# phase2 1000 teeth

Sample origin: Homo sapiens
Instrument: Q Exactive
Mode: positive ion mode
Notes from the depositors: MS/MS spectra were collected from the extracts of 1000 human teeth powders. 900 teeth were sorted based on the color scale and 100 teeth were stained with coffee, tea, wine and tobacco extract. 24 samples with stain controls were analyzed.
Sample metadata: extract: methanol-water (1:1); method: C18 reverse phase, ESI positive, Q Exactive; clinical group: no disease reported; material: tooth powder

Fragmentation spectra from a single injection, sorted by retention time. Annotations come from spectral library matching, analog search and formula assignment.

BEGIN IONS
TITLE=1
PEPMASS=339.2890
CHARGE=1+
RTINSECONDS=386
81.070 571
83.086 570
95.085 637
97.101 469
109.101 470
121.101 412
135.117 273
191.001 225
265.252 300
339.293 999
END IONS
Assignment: MG 18:1, C21H40O4, [M+H-H2O]+ (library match). The chain is known only by its carbons and double bonds. (monoacylglycerol).
Peak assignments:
- 339.293 = C21H39O3+ precursor
- 265.252 = C18H33O+ loss of C3H6O2
- 135.117 = C10H15+
- 121.101 = C9H13+
- 109.101 = C8H13+
- 97.101 = C7H13+
- 95.085 = C7H11+
- 83.086 = C6H11+
- 81.070 = C6H9+

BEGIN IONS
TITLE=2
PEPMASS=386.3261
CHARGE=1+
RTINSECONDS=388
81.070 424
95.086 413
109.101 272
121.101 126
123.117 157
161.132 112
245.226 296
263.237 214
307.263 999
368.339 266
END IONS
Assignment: C22H44NO4+; most likely C22H40O4 as [M+NH4]+. No structure assigned. Class: Fatty Acyls.
Peak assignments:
- 307.263 = C20H35O2+ loss of C2H9NO2
- 161.132 = C12H17+
- 123.117 = C9H15+
- 121.101 = C9H13+
- 109.101 = C8H13+
- 95.086 = C7H11+
- 81.070 = C6H9+
Possible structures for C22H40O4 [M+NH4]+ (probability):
- 2-(2-hydroxyethoxy)ethyl (9Z,12Z)-octadeca-9,12-dienoate, CCCCCC=CCC=CCCCCCCCC(=O)OCCOCCO (0.49)
- something else (0.51)

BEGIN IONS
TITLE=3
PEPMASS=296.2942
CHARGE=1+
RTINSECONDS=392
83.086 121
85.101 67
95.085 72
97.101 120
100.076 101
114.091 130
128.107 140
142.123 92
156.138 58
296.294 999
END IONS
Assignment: C19H38NO+; most likely C19H37NO as [M+H]+. No structure assigned.
Peak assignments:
- 296.294 = C19H38NO+ precursor
- 156.138 = C9H18NO+ loss of C10H20
- 142.123 = C8H16NO+ loss of C11H22
- 128.107 = C7H14NO+ loss of C12H24
- 114.091 = C6H12NO+ loss of C13H26
- 100.076 = C5H10NO+ loss of C14H28
- 97.101 = C7H13+ loss of C12H25NO
- 95.085 = C7H11+
- 85.101 = C6H13+
- 83.086 = C6H11+

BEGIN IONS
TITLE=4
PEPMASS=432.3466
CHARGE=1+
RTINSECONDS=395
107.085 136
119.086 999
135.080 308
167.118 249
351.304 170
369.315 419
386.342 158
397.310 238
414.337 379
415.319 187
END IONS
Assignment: C27H46NO3+; most likely C27H45NO3 as [M+H]+. No structure assigned.
Peak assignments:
- 415.319 = C27H43O3+ loss of NH3
- 414.337 = C27H44NO2+ loss of H2O
- 397.310 = C27H41O2+ loss of H2O + NH3
- 386.342 = C26H44NO+ loss of CH2O2
- 369.315 = C26H41O+ loss of CH5NO2
- 351.304 = C26H39+ loss of CH7NO3
- 135.080 = C9H11O+
- 119.086 = C9H11+
- 107.085 = C8H11+

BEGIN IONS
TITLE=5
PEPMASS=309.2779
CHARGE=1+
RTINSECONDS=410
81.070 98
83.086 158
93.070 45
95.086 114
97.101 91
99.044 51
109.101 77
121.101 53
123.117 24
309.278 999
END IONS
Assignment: The ion is C20H37O2+.
Peak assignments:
- 309.278 = C20H37O2+ precursor
- 123.117 = C9H15+ loss of C11H22O2
- 121.101 = C9H13+ loss of C11H24O2
- 109.101 = C8H13+
- 99.044 = C5H7O2+
- 97.101 = C7H13+
- 95.086 = C7H11+
- 93.070 = C7H9+
- 83.086 = C6H11+
- 81.070 = C6H9+

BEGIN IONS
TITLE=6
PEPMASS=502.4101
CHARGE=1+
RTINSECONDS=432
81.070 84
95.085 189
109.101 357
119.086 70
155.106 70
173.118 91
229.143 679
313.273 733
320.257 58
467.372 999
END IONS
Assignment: The ion is C28H56NO6+. Class: Glycerolipids.
Peak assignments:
- 467.372 = C28H51O5+ loss of H2O + NH3
- 313.273 = C19H37O3+ loss of C9H19NO3
- 229.143 = C12H21O4+
- 173.118 = C9H17O3+
- 155.106 = C9H15O2+
- 119.086 = C9H11+
- 109.101 = C8H13+
- 95.085 = C7H11+
- 81.070 = C6H9+

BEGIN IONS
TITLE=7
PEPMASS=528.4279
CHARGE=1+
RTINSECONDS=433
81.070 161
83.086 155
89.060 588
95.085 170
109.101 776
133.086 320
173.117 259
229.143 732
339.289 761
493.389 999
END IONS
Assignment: C30H58NO6+; most likely C30H54O6 as [M+NH4]+. No structure assigned. Class: Glycerolipids.
Peak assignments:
- 493.389 = C30H53O5+ loss of H2O + NH3
- 339.289 = C21H39O3+ loss of C9H19NO3
- 229.143 = C12H21O4+
- 173.117 = C9H17O3+
- 109.101 = C8H13+
- 95.085 = C7H11+
- 83.086 = C6H11+
- 81.070 = C6H9+

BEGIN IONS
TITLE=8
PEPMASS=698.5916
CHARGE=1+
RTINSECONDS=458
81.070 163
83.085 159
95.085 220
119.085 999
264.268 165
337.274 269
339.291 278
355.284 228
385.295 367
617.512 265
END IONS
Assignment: Best ion formula, uncertain: C41H80NO7+.
Peak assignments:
- 617.512 = C39H69O5+ loss of C2H11NO2
- 385.295 = C22H41O5+
- 355.284 = C21H39O4+
- 339.291 = C24H37N+•
- 337.274 = C21H37O3+
- 264.268 = C18H34N+
- 119.085 = C9H11+
- 95.085 = C7H11+
- 83.085 = C6H11+
- 81.070 = C6H9+

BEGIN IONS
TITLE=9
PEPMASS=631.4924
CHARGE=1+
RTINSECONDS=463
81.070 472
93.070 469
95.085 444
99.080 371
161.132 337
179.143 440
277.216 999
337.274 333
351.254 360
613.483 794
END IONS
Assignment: The ion is C39H67O6+. Class: Glycerolipids.
Peak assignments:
- 613.483 = C39H65O5+ loss of H2O
- 351.254 = C21H35O4+
- 337.274 = C21H37O3+
- 277.216 = C18H29O2+
- 179.143 = C12H19O+
- 161.132 = C12H17+
- 99.080 = C6H11O+
- 95.085 = C7H11+
- 93.070 = C7H9+
- 81.070 = C6H9+

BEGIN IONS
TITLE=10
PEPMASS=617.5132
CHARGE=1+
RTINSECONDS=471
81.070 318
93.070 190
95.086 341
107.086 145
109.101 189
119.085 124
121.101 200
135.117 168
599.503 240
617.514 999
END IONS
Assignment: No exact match. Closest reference: DG 36:6 ([M+H]+ 613.4827), shifted by +4.0313 (+H4). Formula C39H68O5, [M+H]+. Probably four more hydrogens; the site is not known. Treat the relationship as a lead only.
Peak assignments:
- 617.514 = C39H69O5+ precursor
- 135.117 = C10H15+
- 121.101 = C9H13+
- 119.085 = C9H11+
- 109.101 = C8H13+
- 107.086 = C8H11+
- 95.086 = C7H11+
- 93.070 = C7H9+
- 81.070 = C6H9+

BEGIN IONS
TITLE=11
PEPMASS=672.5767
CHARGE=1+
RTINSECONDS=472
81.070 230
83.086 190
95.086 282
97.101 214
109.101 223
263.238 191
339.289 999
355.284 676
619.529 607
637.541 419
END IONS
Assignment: The ion is C39H78NO7+. Class: Glycerolipids.
Peak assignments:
- 637.541 = C39H73O6+ loss of H2O + NH3
- 619.529 = C39H71O5+ loss of 2 H2O + NH3
- 355.284 = C21H39O4+
- 339.289 = C21H39O3+
- 263.238 = C18H31O+
- 109.101 = C8H13+
- 97.101 = C7H13+
- 95.086 = C7H11+
- 83.086 = C6H11+
- 81.070 = C6H9+

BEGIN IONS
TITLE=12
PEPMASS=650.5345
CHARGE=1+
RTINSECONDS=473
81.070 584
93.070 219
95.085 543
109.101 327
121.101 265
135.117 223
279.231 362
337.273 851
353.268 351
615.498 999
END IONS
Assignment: C39H72NO6+; most likely C39H68O6 as [M+NH4]+. No structure assigned. Class: Glycerolipids.
Peak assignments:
- 615.498 = C39H67O5+ loss of H2O + NH3
- 353.268 = C21H37O4+
- 337.273 = C21H37O3+
- 279.231 = C18H31O2+
- 135.117 = C10H15+
- 121.101 = C9H13+
- 109.101 = C8H13+
- 95.085 = C7H11+
- 93.070 = C7H9+
- 81.070 = C6H9+

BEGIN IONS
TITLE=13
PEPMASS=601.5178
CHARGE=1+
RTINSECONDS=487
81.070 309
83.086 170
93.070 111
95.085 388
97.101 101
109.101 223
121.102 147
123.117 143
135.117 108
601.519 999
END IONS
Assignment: The ion is C39H69O4+. Class: Glycerolipids.
Peak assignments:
- 601.519 = C39H69O4+ precursor
- 135.117 = C10H15+
- 123.117 = C9H15+
- 121.102 = C9H13+
- 109.101 = C8H13+
- 97.101 = C7H13+
- 95.085 = C7H11+
- 93.070 = C7H9+
- 83.086 = C6H11+
- 81.070 = C6H9+

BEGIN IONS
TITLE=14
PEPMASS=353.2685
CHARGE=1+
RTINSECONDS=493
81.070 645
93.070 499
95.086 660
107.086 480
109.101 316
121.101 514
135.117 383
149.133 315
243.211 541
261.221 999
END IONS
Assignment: The ion is C21H37O4+. Class: Fatty Acyls. Possibly formed in the source.
Peak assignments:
- 261.221 = C18H29O+ loss of C3H8O3
- 243.211 = C18H27+ loss of C3H10O4
- 149.133 = C11H17+
- 135.117 = C10H15+
- 121.101 = C9H13+
- 109.101 = C8H13+
- 107.086 = C8H11+
- 95.086 = C7H11+
- 93.070 = C7H9+
- 81.070 = C6H9+
